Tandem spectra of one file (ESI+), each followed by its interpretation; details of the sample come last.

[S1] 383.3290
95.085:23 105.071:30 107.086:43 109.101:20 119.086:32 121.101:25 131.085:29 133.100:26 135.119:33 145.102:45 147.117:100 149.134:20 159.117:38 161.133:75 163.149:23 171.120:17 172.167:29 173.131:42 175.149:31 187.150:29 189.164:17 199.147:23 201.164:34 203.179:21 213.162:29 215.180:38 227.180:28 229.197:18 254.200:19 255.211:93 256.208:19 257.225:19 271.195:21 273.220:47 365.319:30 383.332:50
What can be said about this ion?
The ion is C27H43O+. Likely class: Steroids and steroid derivatives. Estimated probability 1.00. RT 6.9 min.
Peaks: m/z 95.085 C7H11+ | m/z 105.071 C8H9+ | m/z 107.086 C8H11+ | m/z 109.101 C8H13+ | m/z 119.086 C9H11+ | m/z 121.101 C9H13+ | m/z 131.085 C10H11+ | m/z 133.100 C10H13+ | m/z 135.119 C10H15+ | m/z 145.102 C11H13+ | m/z 147.117 C11H15+ | m/z 149.134 C11H17+ | m/z 159.117 C12H15+ | m/z 161.133 C12H17+ | m/z 163.149 C12H19+ | m/z 173.131 C13H17+ | m/z 175.149 C13H19+ | m/z 187.150 C14H19+ (C13H24O lost) | m/z 189.164 C14H21+ (C13H22O lost) | m/z 199.147 C15H19+ (C12H24O lost) | m/z 201.164 C15H21+ (C12H22O lost) | m/z 203.179 C15H23+ (C12H20O lost) | m/z 213.162 C16H21+ (C11H22O lost) | m/z 215.180 C16H23+ (C11H20O lost) | m/z 227.180 C17H23+ (C10H20O lost) | m/z 229.197 C17H25+ (C10H18O lost) | m/z 255.211 C19H27+ (C8H16O lost) | m/z 257.225 C19H29+ (C8H14O lost) | m/z 273.220 C19H29O+ (C8H14 lost) | m/z 365.319 C27H41+ (H2O lost) | m/z 383.332 C27H43O+ precursor

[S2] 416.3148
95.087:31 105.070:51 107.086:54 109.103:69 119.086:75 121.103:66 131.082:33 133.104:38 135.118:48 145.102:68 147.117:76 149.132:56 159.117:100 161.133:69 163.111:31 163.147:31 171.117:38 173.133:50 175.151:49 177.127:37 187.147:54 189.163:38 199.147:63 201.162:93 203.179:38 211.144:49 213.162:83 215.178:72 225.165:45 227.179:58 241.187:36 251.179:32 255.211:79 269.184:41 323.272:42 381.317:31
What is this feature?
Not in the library, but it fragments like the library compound (CC(NC1CCC2C3CC=C4CC(O)CCC4(C)C3CCC12C)C(=O)O) offset by +54.0470 = +C4H6. So [M+H]+ of C26H41NO3. The scaffold is a hypothesis. RT 5.5 min.
Peaks: m/z 95.087 C7H11+ | m/z 105.070 C8H9+ | m/z 107.086 C8H11+ | m/z 109.103 C8H13+ | m/z 119.086 C9H11+ | m/z 121.103 C9H13+ | m/z 135.118 C10H15+ | m/z 145.102 C11H13+ | m/z 147.117 C11H15+ | m/z 149.132 C11H17+ | m/z 159.117 C12H15+ | m/z 161.133 C12H17+ | m/z 163.111 C11H15O+ | m/z 163.147 C12H19+ | m/z 171.117 C13H15+ | m/z 173.133 C13H17+ | m/z 177.127 C12H17O+ | m/z 187.147 C14H19+ | m/z 189.163 C14H21+ | m/z 199.147 C15H19+ | m/z 201.162 C15H21+ | m/z 203.179 C15H23+ | m/z 213.162 C16H21+ | m/z 215.178 C16H23+ | m/z 225.165 C17H21+ (C9H21NO3 lost) | m/z 227.179 C17H23+ (C9H19NO3 lost) | m/z 255.211 C19H27+ (C7H15NO3 lost)

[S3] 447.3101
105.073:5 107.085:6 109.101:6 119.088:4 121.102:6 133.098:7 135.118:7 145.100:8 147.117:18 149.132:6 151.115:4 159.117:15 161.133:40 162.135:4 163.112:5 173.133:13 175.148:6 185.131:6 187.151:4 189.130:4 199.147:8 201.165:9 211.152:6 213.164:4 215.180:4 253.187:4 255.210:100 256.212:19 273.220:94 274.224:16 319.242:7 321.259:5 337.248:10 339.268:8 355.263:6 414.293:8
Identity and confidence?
Likely formula C27H42O5 ([M+H]+, ion C27H43O5+). Estimated probability 0.94. RT 6.5 min.
Peaks: m/z 107.085 C8H11+ | m/z 109.101 C8H13+ | m/z 121.102 C9H13+ | m/z 135.118 C10H15+ | m/z 145.100 C11H13+ | m/z 147.117 C11H15+ | m/z 149.132 C11H17+ | m/z 159.117 C12H15+ | m/z 161.133 C12H17+ | m/z 163.112 C11H15O+ | m/z 173.133 C13H17+ | m/z 175.148 C13H19+ | m/z 185.131 C14H17+ | m/z 199.147 C15H19+ | m/z 201.165 C15H21+ | m/z 213.164 C16H21+ | m/z 215.180 C16H23+ | m/z 255.210 C19H27+ (C8H16O5 lost) | m/z 273.220 C19H29O+ (C8H14O4 lost) | m/z 319.242 C24H31+ (C3H12O5 lost) | m/z 321.259 C24H33+ (C3H10O5 lost) | m/z 339.268 C24H35O+ (C3H8O4 lost) | m/z 355.263 C24H35O2+ (C3H8O3 lost)
Possible structures for C27H42O5 [M+H]+ (probability): CC1COC2(OC3CC4C5CCC6CC(O)CCC6(C)C5CCC4(C)C3C2C)C(O)C1=O 0.30 | CC1C2C(CC3C4CCC5CC(O)CCC5(C)C4CCC32C)OC12CCC(C(=O)O)CO2 (in silico) 0.04 | something else 0.66

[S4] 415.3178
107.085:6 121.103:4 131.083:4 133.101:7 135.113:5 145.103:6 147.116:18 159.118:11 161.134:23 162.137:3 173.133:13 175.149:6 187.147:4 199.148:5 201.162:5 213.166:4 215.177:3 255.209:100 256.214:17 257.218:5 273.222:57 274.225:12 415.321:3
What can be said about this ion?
Likely formula C27H42O3 ([M+H]+, ion C27H43O3+). Estimated probability 0.76. RT 6.8 min.
Peaks: m/z 107.085 C8H11+ | m/z 121.103 C9H13+ | m/z 133.101 C10H13+ | m/z 145.103 C11H13+ | m/z 147.116 C11H15+ | m/z 159.118 C12H15+ | m/z 161.134 C12H17+ | m/z 173.133 C13H17+ | m/z 175.149 C13H19+ | m/z 199.148 C15H19+ | m/z 201.162 C15H21+ | m/z 213.166 C16H21+ | m/z 255.209 C19H27+ (C8H16O3 lost) | m/z 273.222 C19H29O+ (C8H14O2 lost)
Possible structures for C27H42O3 [M+H]+ (probability): CC1COC23OC4CC5C6CCC7CC(O)CCC7(C)C6CCC5(C)C4C2(C)C3C1 0.08 | CC1C=CC2(OC1)OC1CC3C4CCC5CC(O)CCC5(C)C4CCC3(C)C1C2C (in silico) 0.07 | something else 0.85

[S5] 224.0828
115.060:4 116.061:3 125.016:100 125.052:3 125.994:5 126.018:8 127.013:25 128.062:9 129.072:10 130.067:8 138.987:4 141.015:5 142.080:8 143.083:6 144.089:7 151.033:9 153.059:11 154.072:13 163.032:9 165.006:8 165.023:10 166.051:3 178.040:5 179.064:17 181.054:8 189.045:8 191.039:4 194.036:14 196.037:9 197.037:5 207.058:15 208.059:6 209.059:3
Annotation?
[M+H]+ of C12H14ClNO: Norketamine, NC1(c2ccccc2Cl)CCCCC1=O, or an isomer much like it. Likely class: Benzene and substituted derivatives. Estimated probability 0.92. RT 5.5 min.
Peaks: m/z 125.016 C7H6Cl+ (C5H9NO lost) | m/z 129.072 C10H9+ (C2H6ClNO lost) | m/z 130.067 C9H8N+ (C3H7ClO lost) | m/z 151.033 C9H8Cl+ (C3H7NO lost) | m/z 163.032 C10H8Cl+ (C2H7NO lost) | m/z 178.040 C10H9ClN+ (C2H6O lost) | m/z 179.064 C11H12Cl+ (CH3NO lost) | m/z 189.045 C12H10Cl+ (H2O + NH3 lost) | m/z 194.036 C10H9ClNO+ (C2H6 lost) | m/z 207.058 C12H12ClO+ (NH3 lost)
Possible structures for C12H14ClNO [M+H]+ (probability): Norketamine, NC1(c2ccccc2Cl)CCCCC1=O 0.46 | something else 0.54

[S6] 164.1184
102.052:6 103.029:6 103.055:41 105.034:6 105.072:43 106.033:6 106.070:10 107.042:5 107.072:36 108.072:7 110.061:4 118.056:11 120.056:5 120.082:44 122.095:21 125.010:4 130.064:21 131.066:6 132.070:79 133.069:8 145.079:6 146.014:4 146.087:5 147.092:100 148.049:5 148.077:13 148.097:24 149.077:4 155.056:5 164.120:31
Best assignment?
Likely formula C9H13N3 ([M+H]+, ion C9H14N3+). Likely class: Benzene and substituted derivatives. Estimated probability 0.97. RT 1.5 min.
Peaks: m/z 103.055 C8H7+ (CH7N3 lost) | m/z 120.056 C6H6N3+ (C3H8 lost) | m/z 120.082 C8H10N+ (CH4N2 lost) | m/z 147.092 C9H11N2+ (NH3 lost) | m/z 164.120 C9H14N3+ precursor

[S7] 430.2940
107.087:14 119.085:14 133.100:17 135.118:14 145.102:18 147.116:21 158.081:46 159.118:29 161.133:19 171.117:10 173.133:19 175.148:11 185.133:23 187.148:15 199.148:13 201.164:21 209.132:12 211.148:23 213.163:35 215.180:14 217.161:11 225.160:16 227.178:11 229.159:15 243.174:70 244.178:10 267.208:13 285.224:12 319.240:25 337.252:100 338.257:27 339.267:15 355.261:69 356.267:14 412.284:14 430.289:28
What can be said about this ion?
The ion is C26H40NO4+. Estimated probability 0.99. RT 5.7 min.
Peaks: m/z 107.087 C8H11+ | m/z 119.085 C9H11+ | m/z 133.100 C10H13+ | m/z 135.118 C10H15+ | m/z 145.102 C11H13+ | m/z 147.116 C11H15+ | m/z 158.081 C7H12NO3+ | m/z 159.118 C12H15+ | m/z 161.133 C12H17+ | m/z 171.117 C13H15+ | m/z 173.133 C13H17+ | m/z 175.148 C13H19+ | m/z 185.133 C14H17+ | m/z 187.148 C14H19+ | m/z 199.148 C15H19+ | m/z 201.164 C15H21+ | m/z 209.132 C16H17+ | m/z 211.148 C16H19+ | m/z 213.163 C16H21+ | m/z 215.180 C16H23+ | m/z 217.161 C15H21O+ | m/z 227.178 C17H23+ | m/z 229.159 C16H21O+ | m/z 243.174 C17H23O+ (C9H17NO3 lost) | m/z 285.224 C20H29O+ (C6H11NO3 lost) | m/z 319.240 C24H31+ (C2H9NO4 lost) | m/z 337.252 C24H33O+ (C2H7NO3 lost) | m/z 339.267 C24H35O+ (C2H5NO3 lost) | m/z 355.261 C24H35O2+ (C2H5NO2 lost) | m/z 412.284 C26H38NO3+ (H2O lost)

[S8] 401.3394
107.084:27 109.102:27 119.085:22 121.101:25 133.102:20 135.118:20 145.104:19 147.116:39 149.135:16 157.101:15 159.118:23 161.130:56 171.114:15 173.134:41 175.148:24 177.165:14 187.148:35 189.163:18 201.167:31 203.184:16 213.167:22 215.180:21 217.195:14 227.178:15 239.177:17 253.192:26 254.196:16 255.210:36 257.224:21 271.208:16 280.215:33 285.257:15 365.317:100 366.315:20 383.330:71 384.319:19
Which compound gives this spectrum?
The ion is C27H45O2+. Likely class: Steroids and steroid derivatives. Estimated probability 0.99. RT 6.4 min.
Peaks: m/z 109.102 C8H13+ | m/z 119.085 C9H11+ | m/z 121.101 C9H13+ | m/z 133.102 C10H13+ | m/z 135.118 C10H15+ | m/z 147.116 C11H15+ | m/z 157.101 C12H13+ | m/z 159.118 C12H15+ | m/z 173.134 C13H17+ | m/z 175.148 C13H19+ | m/z 177.165 C13H21+ | m/z 187.148 C14H19+ | m/z 189.163 C14H21+ | m/z 215.180 C16H23+ (C11H22O2 lost) | m/z 217.195 C16H25+ (C11H20O2 lost) | m/z 227.178 C17H23+ (C10H22O2 lost) | m/z 255.210 C19H27+ (C8H18O2 lost) | m/z 271.208 C19H27O+ (C8H18O lost) | m/z 285.257 C21H33+ (C6H12O2 lost) | m/z 365.317 C27H41+ (2 H2O lost) | m/z 383.330 C27H43O+ (H2O lost)
Possible structures (probability): alfacalcidol, C=C1C(=CC=C2CCCC3(C)C2CCC3C(C)CCCC(C)C)CC(O)CC1O as [M+H]+ 0.11 | 5beta-cholestane-3alpha,7alpha,12alpha,26-tetrol, CC(CO)CCCC(C)C1CCC2C3C(O)CC4CC(O)CCC4(C)C3CC(O)C12C as [M+H-2H2O]+ 0.09 | 16alpha,27-dihydroxycholesterol, CC(CO)CCCC(C)C1C(O)CC2C3CC=C4CC(O)CCC4(C)C3CCC21C as [M+H-H2O]+ 0.04 | something else 0.76

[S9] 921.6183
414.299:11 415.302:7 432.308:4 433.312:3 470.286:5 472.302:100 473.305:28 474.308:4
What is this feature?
The ion is C52H86N2NaO10+. Estimated probability 0.99. RT 5.1 min.

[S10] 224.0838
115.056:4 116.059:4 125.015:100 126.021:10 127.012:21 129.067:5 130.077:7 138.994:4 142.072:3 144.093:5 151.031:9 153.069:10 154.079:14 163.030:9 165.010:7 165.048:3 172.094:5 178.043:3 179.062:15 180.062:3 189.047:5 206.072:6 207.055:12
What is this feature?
The ion is C12H15ClNO+. Likely class: Benzene and substituted derivatives. Estimated probability 1.00. RT 6.6 min.
Peaks: m/z 125.015 C7H6Cl+ (C5H9NO lost) | m/z 151.031 C9H8Cl+ (C3H7NO lost) | m/z 163.030 C10H8Cl+ (C2H7NO lost) | m/z 165.010 C9H6ClO+ (C3H9N lost) | m/z 179.062 C11H12Cl+ (CH3NO lost) | m/z 189.047 C12H10Cl+ (H2O + NH3 lost) | m/z 206.072 C12H13ClN+ (H2O lost) | m/z 207.055 C12H12ClO+ (NH3 lost)

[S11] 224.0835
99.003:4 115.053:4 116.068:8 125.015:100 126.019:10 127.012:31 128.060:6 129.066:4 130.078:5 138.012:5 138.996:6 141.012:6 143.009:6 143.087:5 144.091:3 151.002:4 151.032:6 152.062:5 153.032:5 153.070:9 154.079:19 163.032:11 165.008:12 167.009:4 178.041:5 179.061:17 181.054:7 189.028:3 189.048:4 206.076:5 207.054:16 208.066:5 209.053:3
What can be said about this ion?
The ion is C12H15ClNO+. Likely class: Benzene and substituted derivatives. Estimated probability 1.00. RT 7.1 min.
Peaks: m/z 115.053 C9H7+ (C3H8ClNO lost) | m/z 125.015 C7H6Cl+ (C5H9NO lost) | m/z 138.012 C7H5ClN+ (C5H10O lost) | m/z 138.996 C7H4ClO+ (C5H11N lost) | m/z 141.012 C7H6ClO+ (C5H9N lost) | m/z 143.087 C11H11+ (CH4ClNO lost) | m/z 151.032 C9H8Cl+ (C3H7NO lost) | m/z 163.032 C10H8Cl+ (C2H7NO lost) | m/z 178.041 C10H9ClN+ (C2H6O lost) | m/z 179.061 C11H12Cl+ (CH3NO lost)

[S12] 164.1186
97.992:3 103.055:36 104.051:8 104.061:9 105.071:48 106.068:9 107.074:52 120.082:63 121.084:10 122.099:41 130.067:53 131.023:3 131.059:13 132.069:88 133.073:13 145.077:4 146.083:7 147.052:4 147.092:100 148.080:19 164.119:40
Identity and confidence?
Likely formula C9H13N3 ([M+H]+, ion C9H14N3+). Likely class: Benzene and substituted derivatives. Estimated probability 0.98. RT 1.8 min.
Peaks: m/z 103.055 C8H7+ (CH7N3 lost) | m/z 104.051 C7H6N+ (C2H8N2 lost) | m/z 105.071 C8H9+ (CH5N3 lost) | m/z 120.082 C8H10N+ (CH4N2 lost) | m/z 147.092 C9H11N2+ (NH3 lost) | m/z 164.119 C9H14N3+ precursor

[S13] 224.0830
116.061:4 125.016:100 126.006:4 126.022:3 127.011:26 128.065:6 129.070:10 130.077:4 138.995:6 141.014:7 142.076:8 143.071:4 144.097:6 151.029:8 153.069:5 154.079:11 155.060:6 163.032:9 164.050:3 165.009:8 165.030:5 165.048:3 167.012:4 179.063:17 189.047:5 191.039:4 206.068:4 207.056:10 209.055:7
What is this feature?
The ion is C12H15ClNO+. Estimated probability 1.00. RT 7.1 min.
Peaks: m/z 125.016 C7H6Cl+ (C5H9NO lost) | m/z 129.070 C10H9+ (C2H6ClNO lost) | m/z 138.995 C7H4ClO+ (C5H11N lost) | m/z 163.032 C10H8Cl+ (C2H7NO lost) | m/z 165.009 C9H6ClO+ (C3H9N lost) | m/z 179.063 C11H12Cl+ (CH3NO lost) | m/z 189.047 C12H10Cl+ (H2O + NH3 lost) | m/z 207.056 C12H12ClO+ (NH3 lost)

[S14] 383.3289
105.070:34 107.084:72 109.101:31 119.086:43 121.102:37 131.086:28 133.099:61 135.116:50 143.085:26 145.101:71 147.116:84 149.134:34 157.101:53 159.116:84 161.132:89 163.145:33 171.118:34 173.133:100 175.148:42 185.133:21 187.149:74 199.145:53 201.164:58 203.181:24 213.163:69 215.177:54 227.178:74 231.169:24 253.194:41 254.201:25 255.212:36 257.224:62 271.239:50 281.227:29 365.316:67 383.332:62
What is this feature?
The ion is C27H43O+. Likely class: Steroids and steroid derivatives. Estimated probability 1.00. RT 5.4 min.
Peaks: m/z 105.070 C8H9+ | m/z 107.084 C8H11+ | m/z 109.101 C8H13+ | m/z 119.086 C9H11+ | m/z 121.102 C9H13+ | m/z 131.086 C10H11+ | m/z 135.116 C10H15+ | m/z 143.085 C11H11+ | m/z 145.101 C11H13+ | m/z 147.116 C11H15+ | m/z 149.134 C11H17+ | m/z 157.101 C12H13+ | m/z 159.116 C12H15+ | m/z 161.132 C12H17+ | m/z 171.118 C13H15+ | m/z 173.133 C13H17+ | m/z 175.148 C13H19+ | m/z 185.133 C14H17+ (C13H26O lost) | m/z 187.149 C14H19+ (C13H24O lost) | m/z 201.164 C15H21+ (C12H22O lost) | m/z 203.181 C15H23+ (C12H20O lost) | m/z 213.163 C16H21+ (C11H22O lost) | m/z 227.178 C17H23+ (C10H20O lost) | m/z 253.194 C19H25+ (C8H18O lost) | m/z 255.212 C19H27+ (C8H16O lost) | m/z 257.224 C19H29+ (C8H14O lost) | m/z 281.227 C21H29+ (C6H14O lost) | m/z 383.332 C27H43O+ precursor

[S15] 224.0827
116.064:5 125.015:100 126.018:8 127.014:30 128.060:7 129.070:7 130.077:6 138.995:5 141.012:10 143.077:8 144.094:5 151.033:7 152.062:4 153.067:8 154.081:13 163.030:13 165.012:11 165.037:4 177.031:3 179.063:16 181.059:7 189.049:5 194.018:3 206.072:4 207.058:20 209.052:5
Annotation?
The ion is C12H15ClNO+. Likely class: Benzene and substituted derivatives. Estimated probability 1.00. RT 6.6 min.
Peaks: m/z 125.015 C7H6Cl+ (C5H9NO lost) | m/z 129.070 C10H9+ (C2H6ClNO lost) | m/z 138.995 C7H4ClO+ (C5H11N lost) | m/z 151.033 C9H8Cl+ (C3H7NO lost) | m/z 163.030 C10H8Cl+ (C2H7NO lost) | m/z 179.063 C11H12Cl+ (CH3NO lost) | m/z 207.058 C12H12ClO+ (NH3 lost)

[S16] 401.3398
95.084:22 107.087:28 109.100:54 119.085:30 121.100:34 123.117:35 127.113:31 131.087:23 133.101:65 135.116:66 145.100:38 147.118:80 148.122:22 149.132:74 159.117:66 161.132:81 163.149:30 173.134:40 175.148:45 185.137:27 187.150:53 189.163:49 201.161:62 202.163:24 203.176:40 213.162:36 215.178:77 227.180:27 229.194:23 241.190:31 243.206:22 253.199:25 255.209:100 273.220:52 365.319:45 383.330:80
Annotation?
The ion is C27H45O2+. Likely class: Steroids and steroid derivatives. Estimated probability 0.99. RT 5.7 min.
Peaks: m/z 95.084 C7H11+ | m/z 109.100 C8H13+ | m/z 119.085 C9H11+ | m/z 121.100 C9H13+ | m/z 123.117 C9H15+ | m/z 127.113 C8H15O+ | m/z 131.087 C10H11+ | m/z 133.101 C10H13+ | m/z 135.116 C10H15+ | m/z 145.100 C11H13+ | m/z 147.118 C11H15+ | m/z 149.132 C11H17+ | m/z 159.117 C12H15+ | m/z 161.132 C12H17+ | m/z 163.149 C12H19+ | m/z 173.134 C13H17+ | m/z 175.148 C13H19+ | m/z 187.150 C14H19+ | m/z 189.163 C14H21+ | m/z 213.162 C16H21+ (C11H24O2 lost) | m/z 215.178 C16H23+ (C11H22O2 lost) | m/z 227.180 C17H23+ (C10H22O2 lost) | m/z 229.194 C17H25+ (C10H20O2 lost) | m/z 255.209 C19H27+ (C8H18O2 lost) | m/z 273.220 C19H29O+ (C8H16O lost) | m/z 365.319 C27H41+ (2 H2O lost) | m/z 383.330 C27H43O+ (H2O lost)

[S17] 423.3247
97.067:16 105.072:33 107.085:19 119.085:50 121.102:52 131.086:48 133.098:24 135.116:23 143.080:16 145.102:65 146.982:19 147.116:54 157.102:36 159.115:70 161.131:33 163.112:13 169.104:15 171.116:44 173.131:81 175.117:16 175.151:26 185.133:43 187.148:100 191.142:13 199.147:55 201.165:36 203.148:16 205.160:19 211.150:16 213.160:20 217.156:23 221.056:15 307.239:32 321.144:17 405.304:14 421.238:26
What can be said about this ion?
The ion is C29H43O2+. Estimated probability 1.00. RT 7.2 min.
Peaks: m/z 105.072 C8H9+ | m/z 107.085 C8H11+ | m/z 119.085 C9H11+ | m/z 121.102 C9H13+ | m/z 131.086 C10H11+ | m/z 135.116 C10H15+ | m/z 145.102 C11H13+ | m/z 147.116 C11H15+ | m/z 157.102 C12H13+ | m/z 159.115 C12H15+ | m/z 161.131 C12H17+ | m/z 163.112 C11H15O+ | m/z 171.116 C13H15+ | m/z 173.131 C13H17+ | m/z 185.133 C14H17+ | m/z 187.148 C14H19+ | m/z 191.142 C13H19O+ | m/z 199.147 C15H19+ | m/z 201.165 C15H21+ | m/z 205.160 C14H21O+ | m/z 211.150 C16H19+ | m/z 307.239 C23H31+ (C6H12O2 lost)

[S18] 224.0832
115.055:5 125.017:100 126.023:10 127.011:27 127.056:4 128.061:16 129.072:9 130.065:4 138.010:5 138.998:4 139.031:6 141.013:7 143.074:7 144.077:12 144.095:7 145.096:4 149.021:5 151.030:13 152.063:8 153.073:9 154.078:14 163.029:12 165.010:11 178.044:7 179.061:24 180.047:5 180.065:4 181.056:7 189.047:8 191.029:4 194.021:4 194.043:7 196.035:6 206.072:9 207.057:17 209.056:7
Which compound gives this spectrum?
The ion is C12H15ClNO+. Likely class: Benzene and substituted derivatives. Estimated probability 1.00. RT 5.5 min.
Peaks: m/z 115.055 C9H7+ (C3H8ClNO lost) | m/z 125.017 C7H6Cl+ (C5H9NO lost) | m/z 138.010 C7H5ClN+ (C5H10O lost) | m/z 139.031 C8H8Cl+ (C4H7NO lost) | m/z 151.030 C9H8Cl+ (C3H7NO lost) | m/z 163.029 C10H8Cl+ (C2H7NO lost) | m/z 165.010 C9H6ClO+ (C3H9N lost) | m/z 179.061 C11H12Cl+ (CH3NO lost) | m/z 189.047 C12H10Cl+ (H2O + NH3 lost) | m/z 206.072 C12H13ClN+ (H2O lost) | m/z 207.057 C12H12ClO+ (NH3 lost)

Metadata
Source given for the study: animalia
Acquired on: maXis
Preparation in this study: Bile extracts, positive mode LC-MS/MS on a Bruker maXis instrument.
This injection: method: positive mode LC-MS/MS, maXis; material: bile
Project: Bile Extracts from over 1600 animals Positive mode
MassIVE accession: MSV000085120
